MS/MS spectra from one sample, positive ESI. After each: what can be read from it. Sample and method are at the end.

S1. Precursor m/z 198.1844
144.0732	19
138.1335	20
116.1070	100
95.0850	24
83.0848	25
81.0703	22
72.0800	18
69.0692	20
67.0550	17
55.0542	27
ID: Fragments: 116.1070 C6H14NO+, 95.0850 C7H11+, 83.0848 C6H11+, 81.0703 C6H9+, 69.0692 C5H9+, 55.0542 C4H7+. Likely formula C12H23NO ([M+H]+, ion C12H24NO+).

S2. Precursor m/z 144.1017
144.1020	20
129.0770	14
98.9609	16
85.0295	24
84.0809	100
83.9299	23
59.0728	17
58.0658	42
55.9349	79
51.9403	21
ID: Fragments: 84.0809 C5H10N+, 58.0658 C3H8N+. The ion is C7H14NO2+.

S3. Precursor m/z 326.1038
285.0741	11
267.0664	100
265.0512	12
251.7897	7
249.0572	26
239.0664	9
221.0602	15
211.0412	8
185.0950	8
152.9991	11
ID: Not annotated.

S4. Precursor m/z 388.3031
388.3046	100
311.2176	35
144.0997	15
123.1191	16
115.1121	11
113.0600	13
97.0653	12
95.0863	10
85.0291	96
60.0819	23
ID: Fragments: 115.1121 C7H15O+, 113.0600 C6H9O2+, 97.0653 C6H9O+, 95.0863 C7H11+, 85.0291 C4H5O2+, 60.0819 C3H10N+. Fragments are those of a acylcarnitine. Mass fits CAR 14:0;O, C21H41NO5, as [M+H]+. Only the carbons, unsaturation and extra oxygens of the chain are known.

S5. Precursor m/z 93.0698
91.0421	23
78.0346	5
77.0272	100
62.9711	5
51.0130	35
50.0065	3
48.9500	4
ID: Not annotated.

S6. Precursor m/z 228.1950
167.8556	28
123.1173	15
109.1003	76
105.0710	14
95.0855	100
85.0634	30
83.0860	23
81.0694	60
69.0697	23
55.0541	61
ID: Fragments: 109.1003 C8H13+, 95.0855 C7H11+, 85.0634 C5H9O+, 83.0860 C6H11+, 81.0694 C6H9+, 55.0541 C4H7+. The ion is C13H26NO2+.

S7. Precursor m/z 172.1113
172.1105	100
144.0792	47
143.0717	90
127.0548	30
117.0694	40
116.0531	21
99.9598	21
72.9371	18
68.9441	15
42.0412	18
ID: Fragments: 144.0792 C10H10N+, 127.0548 C10H7+, 117.0694 C9H9+. Likely formula C12H13N ([M+H]+, ion C12H14N+).

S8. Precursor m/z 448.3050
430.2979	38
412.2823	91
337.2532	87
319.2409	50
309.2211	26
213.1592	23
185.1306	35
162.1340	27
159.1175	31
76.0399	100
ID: Assigned ions: 412.2823 C26H38NO3+, 337.2532 C24H33O+, 76.0399 C2H6NO2+. The ion is C26H42NO5+. Class: Steroids and steroid derivatives.

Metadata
Species: Homo sapiens
MS platform: 6545 Q-TOF LC/MS
Title: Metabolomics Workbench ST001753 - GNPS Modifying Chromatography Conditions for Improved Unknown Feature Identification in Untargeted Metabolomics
